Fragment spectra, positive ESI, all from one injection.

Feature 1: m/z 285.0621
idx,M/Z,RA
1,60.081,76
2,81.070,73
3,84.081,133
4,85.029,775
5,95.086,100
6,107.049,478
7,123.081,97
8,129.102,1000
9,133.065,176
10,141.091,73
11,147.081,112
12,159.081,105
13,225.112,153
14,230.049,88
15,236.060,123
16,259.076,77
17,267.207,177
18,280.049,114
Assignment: Formula only (level 4): C10H12ClF3N2O2, [M+H]+. Retention 159 s.
Peak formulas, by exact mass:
- m/z 147.081 C10H11O+
- m/z 141.091 C8H13O2+
- m/z 133.065 C9H9O+
- m/z 129.102 C6H13N2O+
- m/z 123.081 C8H11O+
- m/z 107.049 C7H7O+
- m/z 95.086 C7H11+
- m/z 85.029 C4H5O2+
- m/z 84.081 C5H10N+
- m/z 81.070 C6H9+
- m/z 60.081 C3H10N+

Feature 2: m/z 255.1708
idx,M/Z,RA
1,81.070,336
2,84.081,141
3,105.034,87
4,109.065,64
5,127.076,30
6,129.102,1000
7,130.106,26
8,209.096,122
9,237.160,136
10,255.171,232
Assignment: C13H23N2O3+; most likely C13H22N2O3 as [M+H]+. No structure assigned. Retention 123 s.
Peak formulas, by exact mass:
- m/z 255.171 C13H23N2O3+ (precursor)
- m/z 237.160 C13H21N2O2+ loss of H2O
- m/z 129.102 C6H13N2O+
- m/z 109.065 C7H9O+
- m/z 105.034 C7H5O+
- m/z 84.081 C5H10N+
- m/z 81.070 C6H9+

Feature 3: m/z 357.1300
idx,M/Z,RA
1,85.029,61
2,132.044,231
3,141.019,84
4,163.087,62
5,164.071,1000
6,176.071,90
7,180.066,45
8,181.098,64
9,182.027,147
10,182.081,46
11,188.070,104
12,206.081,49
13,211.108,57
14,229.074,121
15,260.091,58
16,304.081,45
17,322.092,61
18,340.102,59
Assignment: C15H21N2O8+; most likely C15H17NO8 as [M+NH4]+. No structure assigned. Retention 81 s.
Possible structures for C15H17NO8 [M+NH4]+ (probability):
- 6-Hydroxy-5-methoxyindole glucuronide, COc1cc2cc[nH]c2cc1OC1OC(C(=O)O)C(O)C(O)C1O 10%
- 5-Hydroxy-6-methoxyindole glucuronide, COc1cc2[nH]ccc2cc1OC1OC(C(=O)O)C(O)C(O)C1O 4%
- other 86%
Peak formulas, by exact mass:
- m/z 340.102 C15H18NO8+ loss of NH3
- m/z 322.092 C15H16NO7+ loss of H2O + NH3
- m/z 304.081 C15H14NO6+ loss of 2 H2O + NH3
- m/z 260.091 C14H14NO4+ loss of CH7NO4
- m/z 229.074 C13H11NO3+•
- m/z 211.108 C10H15N2O3+
- m/z 206.081 C11H12NO3+
- m/z 188.070 C11H10NO2+
- m/z 182.081 C9H12NO3+
- m/z 181.098 C9H13N2O2+
- m/z 180.066 C9H10NO3+
- m/z 176.071 C10H10NO2+
- m/z 164.071 C9H10NO2+
- m/z 163.087 C9H11N2O+
- m/z 141.019 C6H5O4+
- m/z 132.044 C8H6NO+
- m/z 85.029 C4H5O2+

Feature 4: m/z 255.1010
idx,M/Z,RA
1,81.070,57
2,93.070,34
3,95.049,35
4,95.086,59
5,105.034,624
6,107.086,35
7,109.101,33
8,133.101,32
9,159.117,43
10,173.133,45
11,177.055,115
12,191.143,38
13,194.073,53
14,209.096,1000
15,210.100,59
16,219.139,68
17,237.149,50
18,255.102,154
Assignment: The ion is C16H15O3+. Class: Benzene and substituted derivatives. Possibly formed in the source. Retention 174 s.
Peak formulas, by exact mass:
- m/z 255.102 C16H15O3+ (precursor)
- m/z 209.096 C15H13O+ loss of CH2O2
- m/z 177.055 C10H9O3+ loss of C6H6
- m/z 105.034 C7H5O+
- m/z 81.070 C6H9+

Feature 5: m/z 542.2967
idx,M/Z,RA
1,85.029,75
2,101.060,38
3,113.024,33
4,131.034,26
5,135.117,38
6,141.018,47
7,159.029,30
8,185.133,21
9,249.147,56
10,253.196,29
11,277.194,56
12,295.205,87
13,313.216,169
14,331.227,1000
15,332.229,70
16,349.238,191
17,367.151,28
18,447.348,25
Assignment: C27H44NO10+; most likely C27H40O10 as [M+NH4]+. No structure assigned. Retention 208 s.
Possible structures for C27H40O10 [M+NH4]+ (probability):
- CC12CC(=O)C3C(CCC4CC(O)CCC43C)C1CCC2C(=O)COC1OC(C(=O)O)C(O)C(O)C1O 7%
- CC12CC(=O)C3C(CCC4CC(OC5OC(C(=O)O)C(O)C(O)C5O)CCC43C)C1CCC2C(=O)CO 6%
- other 87%
Peak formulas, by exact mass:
- m/z 349.238 C21H33O4+
- m/z 331.227 C21H31O3+
- m/z 313.216 C21H29O2+
- m/z 295.205 C21H27O+
- m/z 277.194 C21H25+
- m/z 249.147 C15H21O3+
- m/z 141.018 C6H5O4+
- m/z 85.029 C4H5O2+

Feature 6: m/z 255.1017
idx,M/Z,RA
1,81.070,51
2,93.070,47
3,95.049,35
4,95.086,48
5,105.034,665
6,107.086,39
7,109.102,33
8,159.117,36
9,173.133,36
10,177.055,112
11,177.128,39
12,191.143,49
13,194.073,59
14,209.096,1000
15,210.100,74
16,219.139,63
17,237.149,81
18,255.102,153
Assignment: The ion is C16H15O3+. Possibly formed in the source. Retention 201 s.
Peak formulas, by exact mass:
- m/z 255.102 C16H15O3+ (precursor)
- m/z 209.096 C15H13O+ loss of CH2O2
- m/z 177.055 C10H9O3+ loss of C6H6
- m/z 105.034 C7H5O+
- m/z 93.070 C7H9+
- m/z 81.070 C6H9+

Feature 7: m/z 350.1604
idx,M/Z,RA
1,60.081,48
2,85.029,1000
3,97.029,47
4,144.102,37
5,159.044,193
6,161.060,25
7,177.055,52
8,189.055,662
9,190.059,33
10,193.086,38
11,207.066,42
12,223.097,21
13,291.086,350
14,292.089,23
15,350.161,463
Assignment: The ion is C18H24NO6+. Retention 168 s.
Peak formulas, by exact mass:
- m/z 350.161 C18H24NO6+ (precursor)
- m/z 291.086 C15H15O6+ loss of C3H9N
- m/z 207.066 C11H11O4+
- m/z 189.055 C11H9O3+
- m/z 177.055 C10H9O3+
- m/z 159.044 C10H7O2+
- m/z 97.029 C5H5O2+
- m/z 85.029 C4H5O2+
- m/z 60.081 C3H10N+

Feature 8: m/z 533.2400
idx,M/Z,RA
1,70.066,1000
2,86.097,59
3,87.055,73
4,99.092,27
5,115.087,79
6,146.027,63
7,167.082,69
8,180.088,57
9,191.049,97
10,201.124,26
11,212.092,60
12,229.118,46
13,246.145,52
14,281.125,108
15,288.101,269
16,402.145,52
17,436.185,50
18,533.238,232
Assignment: C21H37N6O8S+; most likely C21H36N6O8S as [M+H]+. No structure assigned. Retention 40 s.
Peak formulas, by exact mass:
- m/z 533.238 C21H37N6O8S+ (precursor)
- m/z 402.145 C15H24N5O6S+
- m/z 246.145 C10H20N3O4+
- m/z 229.118 C10H17N2O4+
- m/z 180.088 C7H10N5O+
- m/z 167.082 C8H11N2O2+
- m/z 146.027 C5H8NO2S+
- m/z 115.087 C5H11N2O+
- m/z 87.055 C3H7N2O+
- m/z 86.097 C5H12N+
- m/z 70.066 C4H8N+

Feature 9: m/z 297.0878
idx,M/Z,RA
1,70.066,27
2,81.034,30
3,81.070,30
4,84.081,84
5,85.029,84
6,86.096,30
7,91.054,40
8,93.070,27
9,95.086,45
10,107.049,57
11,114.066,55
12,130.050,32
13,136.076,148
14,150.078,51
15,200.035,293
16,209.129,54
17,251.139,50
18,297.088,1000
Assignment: C11H18N2NaO4S+; most likely C11H18N2O4S as [M+Na]+. No structure assigned. This ion alone may not settle the call. Retention 115 s.
Peak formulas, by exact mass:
- m/z 297.088 C11H18N2NaO4S+ (precursor)
- m/z 209.129 C11H17N2O2+ loss of HNaO2S
- m/z 200.035 C6H11NNaO3S+ loss of C5H7NO
- m/z 150.078 C8H10N2O+•
- m/z 136.076 C8H10NO+
- m/z 130.050 C5H8NO3+
- m/z 107.049 C7H7O+
- m/z 95.086 C7H11+
- m/z 93.070 C7H9+
- m/z 91.054 C7H7+
- m/z 86.096 C5H12N+
- m/z 85.029 C4H5O2+
- m/z 84.081 C5H10N+
- m/z 81.070 C6H9+
- m/z 81.034 C5H5O+
- m/z 70.066 C4H8N+

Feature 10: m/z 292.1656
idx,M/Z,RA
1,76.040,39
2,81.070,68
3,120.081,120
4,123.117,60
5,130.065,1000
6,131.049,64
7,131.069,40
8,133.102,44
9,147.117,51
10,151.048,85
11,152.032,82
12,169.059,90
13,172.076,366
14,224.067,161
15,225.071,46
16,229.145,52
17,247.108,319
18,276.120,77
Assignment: The ion is C15H22N3O3+. Retention 160 s.
Possible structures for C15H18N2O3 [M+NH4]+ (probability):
- 4-[3-(1H-indol-3-yl)propanoylamino]butanoic acid, O=C(O)CCCNC(=O)CCc1c[nH]c2ccccc12 (in silico) 10%
- ethyl 2-[3-(1H-indol-3-yl)propanoylamino]acetate, CCOC(=O)CNC(=O)CCc1c[nH]c2ccccc12 3%
- other 87%
Peak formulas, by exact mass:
- m/z 247.108 C13H15N2O3+ loss of C2H7N
- m/z 172.076 C11H10NO+
- m/z 147.117 C11H15+
- m/z 133.102 C10H13+
- m/z 131.049 C9H7O+
- m/z 130.065 C9H8N+
- m/z 123.117 C9H15+
- m/z 120.081 C8H10N+
- m/z 81.070 C6H9+

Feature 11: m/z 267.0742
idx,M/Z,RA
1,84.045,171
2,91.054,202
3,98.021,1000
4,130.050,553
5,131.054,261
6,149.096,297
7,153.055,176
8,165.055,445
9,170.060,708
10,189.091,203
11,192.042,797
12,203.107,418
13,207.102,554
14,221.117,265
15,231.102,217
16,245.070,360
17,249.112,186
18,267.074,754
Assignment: C13H12N2NaO3+; most likely C13H12N2O3 as [M+Na]+. No structure assigned. Retention 165 s.
Possible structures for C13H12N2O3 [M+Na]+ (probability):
- Indolyl-3-acryloylglycine, O=C(O)CNC(=O)C=Cc1c[nH]c2ccccc12 18%
- 2-[3-(1H-indol-2-yl)prop-2-enoylamino]acetic acid, O=C(O)CNC(=O)C=Cc1cc2ccccc2[nH]1 18%
- other 64%
Peak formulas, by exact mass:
- m/z 267.074 C13H12N2NaO3+ (precursor)
- m/z 192.042 C11H7NNaO+ loss of C2H5NO2
- m/z 170.060 C11H8NO+ loss of C2H4NNaO2
- m/z 165.055 C9H9O3+
- m/z 153.055 C8H9O3+
- m/z 130.050 C5H8NO3+
- m/z 98.021 C2H5NNaO2+
- m/z 91.054 C7H7+
- m/z 84.045 C4H6NO+

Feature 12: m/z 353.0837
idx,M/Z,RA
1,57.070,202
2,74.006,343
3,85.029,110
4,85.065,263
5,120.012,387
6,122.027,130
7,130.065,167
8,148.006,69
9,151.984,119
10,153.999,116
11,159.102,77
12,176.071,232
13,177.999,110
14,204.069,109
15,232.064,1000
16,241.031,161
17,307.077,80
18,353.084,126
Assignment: C12H21N2O6S2+; most likely C12H20N2O6S2 as [M+H]+. No structure assigned. Retention 124 s.
Peak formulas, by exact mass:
- m/z 353.084 C12H21N2O6S2+ (precursor)
- m/z 307.077 C11H19N2O4S2+ loss of CH2O2
- m/z 241.031 C6H13N2O4S2+
- m/z 232.064 C9H14NO4S+
- m/z 204.069 C8H14NO3S+
- m/z 177.999 C5H8NO2S2+
- m/z 176.071 C10H10NO2+
- m/z 159.102 C8H15O3+
- m/z 153.999 C3H8NO2S2+
- m/z 151.984 C3H6NO2S2+
- m/z 148.006 C4H6NO3S+
- m/z 130.065 C9H8N+
- m/z 122.027 C3H8NO2S+
- m/z 120.012 C3H6NO2S+
- m/z 85.065 C5H9O+
- m/z 85.029 C4H5O2+
- m/z 74.006 C2H4NS+
- m/z 57.070 C4H9+

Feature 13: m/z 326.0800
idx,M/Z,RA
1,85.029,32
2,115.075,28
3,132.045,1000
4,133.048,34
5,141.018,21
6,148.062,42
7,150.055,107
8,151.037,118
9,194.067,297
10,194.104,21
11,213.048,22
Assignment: No annotation. Retention 42 s.

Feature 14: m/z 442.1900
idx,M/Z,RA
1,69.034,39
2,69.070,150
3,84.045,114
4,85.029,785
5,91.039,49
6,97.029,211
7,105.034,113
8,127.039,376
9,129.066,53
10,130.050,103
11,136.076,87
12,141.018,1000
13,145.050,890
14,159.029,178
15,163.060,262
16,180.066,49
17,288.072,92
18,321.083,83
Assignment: C17H32NO12+; most likely C17H28O12 as [M+NH4]+. No structure assigned. Retention 87 s.
Peak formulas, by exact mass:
- m/z 180.066 C9H10NO3+
- m/z 163.060 C6H11O5+
- m/z 159.029 C6H7O5+
- m/z 145.050 C6H9O4+
- m/z 141.018 C6H5O4+
- m/z 127.039 C6H7O3+
- m/z 105.034 C7H5O+
- m/z 97.029 C5H5O2+
- m/z 91.039 C3H7O3+
- m/z 85.029 C4H5O2+
- m/z 69.070 C5H9+

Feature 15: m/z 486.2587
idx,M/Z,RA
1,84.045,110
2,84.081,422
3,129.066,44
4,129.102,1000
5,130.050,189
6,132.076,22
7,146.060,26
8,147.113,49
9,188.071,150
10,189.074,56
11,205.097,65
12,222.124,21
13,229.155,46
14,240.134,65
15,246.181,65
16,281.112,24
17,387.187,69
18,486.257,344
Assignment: The ion is C21H36N5O8+. Retention 55 s.
Peak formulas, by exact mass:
- m/z 486.257 C21H36N5O8+ (precursor)
- m/z 387.187 C16H27N4O7+ loss of C5H9NO
- m/z 246.181 C11H24N3O3+
- m/z 240.134 C11H18N3O3+
- m/z 229.155 C11H21N2O3+
- m/z 205.097 C11H13N2O2+
- m/z 188.071 C11H10NO2+
- m/z 147.113 C6H15N2O2+
- m/z 130.050 C5H8NO3+
- m/z 129.102 C6H13N2O+
- m/z 129.066 C5H9N2O2+
- m/z 84.081 C5H10N+
- m/z 84.045 C4H6NO+

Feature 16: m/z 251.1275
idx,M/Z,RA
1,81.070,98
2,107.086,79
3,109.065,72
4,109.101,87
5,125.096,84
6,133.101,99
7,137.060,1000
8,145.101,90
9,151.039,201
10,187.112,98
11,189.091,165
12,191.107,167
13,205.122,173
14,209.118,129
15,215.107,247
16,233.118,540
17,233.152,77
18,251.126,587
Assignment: No annotation. Retention 167 s.

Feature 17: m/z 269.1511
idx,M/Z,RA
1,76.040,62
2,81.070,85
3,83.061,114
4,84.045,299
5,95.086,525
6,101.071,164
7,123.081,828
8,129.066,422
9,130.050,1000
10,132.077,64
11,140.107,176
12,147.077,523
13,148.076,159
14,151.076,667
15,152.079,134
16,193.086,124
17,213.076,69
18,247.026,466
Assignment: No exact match. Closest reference: a known compound, CC=CC=CC(=O)NC(CCC(N)=O)C(=O)O ([M+H]+ 241.1183), shifted by +28.0313 (+C2H4). Formula C13H20N2O4, [M+H]+. The link is tentative. Retention 138 s.
Peak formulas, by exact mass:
- m/z 151.076 C9H11O2+
- m/z 147.077 C5H11N2O3+
- m/z 140.107 C8H14NO+
- m/z 130.050 C5H8NO3+
- m/z 129.066 C5H9N2O2+
- m/z 123.081 C8H11O+
- m/z 101.071 C4H9N2O+
- m/z 95.086 C7H11+
- m/z 84.045 C4H6NO+
- m/z 83.061 C4H7N2+
- m/z 81.070 C6H9+

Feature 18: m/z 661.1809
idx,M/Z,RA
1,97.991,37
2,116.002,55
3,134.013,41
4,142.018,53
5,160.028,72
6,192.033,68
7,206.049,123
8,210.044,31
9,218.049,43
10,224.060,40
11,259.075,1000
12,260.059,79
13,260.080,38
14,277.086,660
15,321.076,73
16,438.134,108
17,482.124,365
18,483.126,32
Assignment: Unknown. Retention 93 s.

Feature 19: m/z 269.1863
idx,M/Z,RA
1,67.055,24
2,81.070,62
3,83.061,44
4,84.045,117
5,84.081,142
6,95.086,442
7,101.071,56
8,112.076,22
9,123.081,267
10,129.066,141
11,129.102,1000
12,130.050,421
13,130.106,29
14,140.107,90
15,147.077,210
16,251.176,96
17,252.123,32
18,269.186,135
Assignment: The ion is C14H25N2O3+. Retention 143 s.
Peak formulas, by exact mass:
- m/z 269.186 C14H25N2O3+ (precursor)
- m/z 251.176 C14H23N2O2+ loss of H2O
- m/z 147.077 C5H11N2O3+
- m/z 140.107 C8H14NO+
- m/z 130.050 C5H8NO3+
- m/z 129.102 C6H13N2O+
- m/z 129.066 C5H9N2O2+
- m/z 123.081 C8H11O+
- m/z 101.071 C4H9N2O+
- m/z 95.086 C7H11+
- m/z 84.081 C5H10N+
- m/z 84.045 C4H6NO+
- m/z 83.061 C4H7N2+
- m/z 81.070 C6H9+

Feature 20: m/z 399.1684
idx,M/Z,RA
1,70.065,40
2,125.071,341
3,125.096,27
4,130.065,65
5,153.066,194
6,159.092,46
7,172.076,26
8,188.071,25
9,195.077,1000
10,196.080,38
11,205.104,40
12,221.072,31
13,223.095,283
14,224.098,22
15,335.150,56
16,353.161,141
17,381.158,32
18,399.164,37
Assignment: C20H23N4O5+; most likely C20H22N4O5 as [M+H]+. No structure assigned. Class: Carboxylic acids and derivatives. Retention 153 s.
Possible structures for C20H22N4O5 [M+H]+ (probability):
- O=C(CC1NC(=O)C2CCCN2C1=O)NC(Cc1c[nH]c2ccccc12)C(=O)O (in silico) 21%
- other 79%
Peak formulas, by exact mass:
- m/z 399.164 C20H23N4O5+ (precursor)
- m/z 353.161 C19H21N4O3+ loss of CH2O2
- m/z 335.150 C19H19N4O2+ loss of CH2O2 + H2O
- m/z 223.095 C10H13N3O3+•
- m/z 195.077 C9H11N2O3+
- m/z 159.092 C10H11N2+
- m/z 153.066 C7H9N2O2+
- m/z 130.065 C9H8N+
- m/z 125.071 C6H9N2O+
- m/z 70.065 C4H8N+

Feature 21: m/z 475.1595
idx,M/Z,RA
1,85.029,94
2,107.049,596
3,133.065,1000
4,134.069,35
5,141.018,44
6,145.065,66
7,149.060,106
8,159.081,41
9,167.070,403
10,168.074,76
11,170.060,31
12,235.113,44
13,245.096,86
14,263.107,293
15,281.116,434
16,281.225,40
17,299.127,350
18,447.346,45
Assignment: C24H27O10+; most likely C24H26O10 as [M+H]+. No structure assigned. Class: Lignan glycosides. Retention 181 s.
Possible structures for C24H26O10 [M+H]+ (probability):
- Enterolactone 3''-glucuronide, O=C1OCC(Cc2cccc(OC3OC(C(=O)O)C(O)C(O)C3O)c2)C1Cc1cccc(O)c1 36%
- Enterolactone 3'-glucuronide, O=C1OCC(Cc2cccc(O)c2)C1Cc1cccc(OC2OC(C(=O)O)C(O)C(O)C2O)c1 32%
- other 32%
Peak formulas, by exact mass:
- m/z 299.127 C18H19O4+
- m/z 281.116 C18H17O3+
- m/z 263.107 C18H15O2+
- m/z 245.096 C18H13O+
- m/z 235.113 C17H15O+
- m/z 167.070 C9H11O3+
- m/z 159.081 C11H11O+
- m/z 149.060 C9H9O2+
- m/z 145.065 C10H9O+
- m/z 141.018 C6H5O4+
- m/z 133.065 C9H9O+
- m/z 107.049 C7H7O+
- m/z 85.029 C4H5O2+

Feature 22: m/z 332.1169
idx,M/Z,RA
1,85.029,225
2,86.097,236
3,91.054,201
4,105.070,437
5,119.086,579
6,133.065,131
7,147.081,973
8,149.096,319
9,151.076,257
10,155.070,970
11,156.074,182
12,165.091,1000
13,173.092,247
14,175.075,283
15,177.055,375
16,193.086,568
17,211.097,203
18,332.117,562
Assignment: C14H22NO6S+; most likely C14H21NO6S as [M+H]+. No structure assigned. Class: Carboxylic acids and derivatives. Retention 110 s.
Peak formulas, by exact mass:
- m/z 332.117 C14H22NO6S+ (precursor)
- m/z 211.097 C11H15O4+
- m/z 193.086 C11H13O3+
- m/z 177.055 C10H9O3+
- m/z 175.075 C11H11O2+
- m/z 165.091 C10H13O2+
- m/z 155.070 C8H11O3+
- m/z 151.076 C9H11O2+
- m/z 149.096 C10H13O+
- m/z 147.081 C10H11O+
- m/z 133.065 C9H9O+
- m/z 119.086 C9H11+
- m/z 105.070 C8H9+
- m/z 91.054 C7H7+
- m/z 86.097 C5H12N+
- m/z 85.029 C4H5O2+

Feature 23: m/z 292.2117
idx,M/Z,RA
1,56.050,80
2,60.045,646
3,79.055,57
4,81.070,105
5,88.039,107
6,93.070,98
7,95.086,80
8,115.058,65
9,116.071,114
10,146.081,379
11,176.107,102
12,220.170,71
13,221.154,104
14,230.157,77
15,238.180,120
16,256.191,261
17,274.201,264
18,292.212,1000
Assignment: C14H30NO5+; most likely C14H29NO5 as [M+H]+. No structure assigned. Retention 135 s.
Peak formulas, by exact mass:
- m/z 292.212 C14H30NO5+ (precursor)
- m/z 274.201 C14H28NO4+ loss of H2O
- m/z 256.191 C14H26NO3+ loss of 2 H2O
- m/z 238.180 C14H24NO2+ loss of 3 H2O
- m/z 221.154 C14H21O2+ loss of H9NO3
- m/z 220.170 C14H22NO+ loss of H8O4
- m/z 176.107 C11H14NO+
- m/z 146.081 C6H12NO3+
- m/z 116.071 C5H10NO2+
- m/z 95.086 C7H11+
- m/z 93.070 C7H9+
- m/z 88.039 C3H6NO2+
- m/z 81.070 C6H9+
- m/z 79.055 C6H7+
- m/z 60.045 C2H6NO+
- m/z 56.050 C3H6N+

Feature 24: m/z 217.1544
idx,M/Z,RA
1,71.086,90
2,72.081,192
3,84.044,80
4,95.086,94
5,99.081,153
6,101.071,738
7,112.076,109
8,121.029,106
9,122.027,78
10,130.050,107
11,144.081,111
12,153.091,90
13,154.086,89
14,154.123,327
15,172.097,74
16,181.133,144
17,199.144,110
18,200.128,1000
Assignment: C10H21N2O3+; most likely C10H20N2O3 as [M+H]+. No structure assigned. Class: Carboxylic acids and derivatives. Retention 65 s.
Possible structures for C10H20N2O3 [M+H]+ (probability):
- CCCCCC(=O)NC(CCN)C(=O)O (in silico) 15%
- other 85%
Peak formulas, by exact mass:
- m/z 200.128 C10H18NO3+ loss of NH3
- m/z 199.144 C10H19N2O2+ loss of H2O
- m/z 181.133 C10H17N2O+ loss of 2 H2O
- m/z 172.097 C8H14NO3+ loss of C2H7N
- m/z 154.123 C9H16NO+ loss of CH5NO2
- m/z 154.086 C8H12NO2+ loss of C2H9NO
- m/z 153.091 C9H13O2+ loss of CH8N2O
- m/z 130.050 C5H8NO3+ loss of C5H13N
- m/z 112.076 C6H10NO+
- m/z 101.071 C4H9N2O+
- m/z 99.081 C6H11O+
- m/z 95.086 C7H11+
- m/z 84.044 C4H6NO+
- m/z 72.081 C4H10N+
- m/z 71.086 C5H11+

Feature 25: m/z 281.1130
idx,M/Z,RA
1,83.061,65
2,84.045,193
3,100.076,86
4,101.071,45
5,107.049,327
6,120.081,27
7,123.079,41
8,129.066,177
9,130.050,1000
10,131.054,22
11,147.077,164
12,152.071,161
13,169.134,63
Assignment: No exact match. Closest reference: Phenylacetylglutamine, NC(=O)CCC(NC(=O)Cc1ccccc1)C(=O)O ([M+H]+ 265.1183), shifted by +15.9949 (+O). Ion C13H17N2O5+, neutral C13H16N2O5. Most simply an extra oxygen (hydroxylated or oxidized form), position undetermined. The link is tentative. Retention 40 s.
Peak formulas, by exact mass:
- m/z 152.071 C8H10NO2+
- m/z 147.077 C5H11N2O3+
- m/z 130.050 C5H8NO3+
- m/z 129.066 C5H9N2O2+
- m/z 107.049 C7H7O+
- m/z 101.071 C4H9N2O+
- m/z 100.076 C5H10NO+
- m/z 84.045 C4H6NO+
- m/z 83.061 C4H7N2+

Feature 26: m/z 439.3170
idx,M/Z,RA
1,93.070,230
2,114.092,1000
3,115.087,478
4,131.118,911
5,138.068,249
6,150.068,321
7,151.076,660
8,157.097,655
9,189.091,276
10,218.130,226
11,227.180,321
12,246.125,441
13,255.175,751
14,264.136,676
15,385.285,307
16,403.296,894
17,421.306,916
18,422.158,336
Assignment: C24H43N2O5+; most likely C24H42N2O5 as [M+H]+. No structure assigned. Retention 182 s.
Peak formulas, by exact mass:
- m/z 421.306 C24H41N2O4+ loss of H2O
- m/z 403.296 C24H39N2O3+ loss of 2 H2O
- m/z 385.285 C24H37N2O2+ loss of 3 H2O
- m/z 264.136 C15H20O4+•
- m/z 227.180 C17H23+
- m/z 218.130 C14H18O2+•
- m/z 189.091 C12H13O2+
- m/z 157.097 C7H13N2O2+
- m/z 151.076 C9H11O2+
- m/z 150.068 C9H10O2+•
- m/z 138.068 C8H10O2+•
- m/z 131.118 C6H15N2O+
- m/z 115.087 C5H11N2O+
- m/z 114.092 C6H12NO+
- m/z 93.070 C7H9+

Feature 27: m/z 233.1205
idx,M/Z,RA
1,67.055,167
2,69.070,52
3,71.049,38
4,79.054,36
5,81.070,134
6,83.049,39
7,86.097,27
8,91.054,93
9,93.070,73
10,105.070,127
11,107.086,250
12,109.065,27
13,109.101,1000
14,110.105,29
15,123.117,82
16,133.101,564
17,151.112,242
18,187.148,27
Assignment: Precursor ion composition C11H21O3S+; no structure assigned. Retention 188 s.
Peak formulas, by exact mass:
- m/z 151.112 C10H15O+ loss of CH6O2S
- m/z 133.101 C10H13+
- m/z 123.117 C9H15+
- m/z 109.101 C8H13+
- m/z 107.086 C8H11+
- m/z 105.070 C8H9+
- m/z 93.070 C7H9+
- m/z 91.054 C7H7+
- m/z 81.070 C6H9+
- m/z 69.070 C5H9+
- m/z 67.055 C5H7+

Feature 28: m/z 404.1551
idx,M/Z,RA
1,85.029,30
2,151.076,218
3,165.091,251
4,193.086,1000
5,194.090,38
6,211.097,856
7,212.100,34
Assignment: The ion is C17H26NO10+. Class: Organooxygen compounds. Retention 171 s.
Peak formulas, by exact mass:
- m/z 211.097 C11H15O4+
- m/z 193.086 C11H13O3+
- m/z 165.091 C10H13O2+
- m/z 151.076 C9H11O2+

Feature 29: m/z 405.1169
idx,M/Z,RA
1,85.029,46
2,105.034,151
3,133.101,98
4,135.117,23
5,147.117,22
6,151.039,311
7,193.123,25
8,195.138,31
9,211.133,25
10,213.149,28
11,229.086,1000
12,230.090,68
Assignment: C20H21O9+; most likely C20H20O9 as [M+H]+. No structure assigned. Retention 190 s.
Possible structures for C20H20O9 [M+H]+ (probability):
- COc1ccc(C(=O)c2ccccc2)c(OC2OC(C(=O)O)C(O)C(O)C2O)c1 (in silico) 20%
- other 80%
Peak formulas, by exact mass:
- m/z 229.086 C14H13O3+
- m/z 151.039 C8H7O3+
- m/z 133.101 C10H13+
- m/z 105.034 C7H5O+
- m/z 85.029 C4H5O2+

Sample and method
Organism or sample type: Homo sapiens
Mass spectrometer: Q Exactive
Study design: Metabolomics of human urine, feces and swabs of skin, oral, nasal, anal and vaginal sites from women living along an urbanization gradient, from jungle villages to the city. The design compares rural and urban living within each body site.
Extract: methanol
Material: urine
Clinical group: healthy
Method: C18 positive ESI, Q Exactive
Study: Amerindians UrbanizationGradient
MassIVE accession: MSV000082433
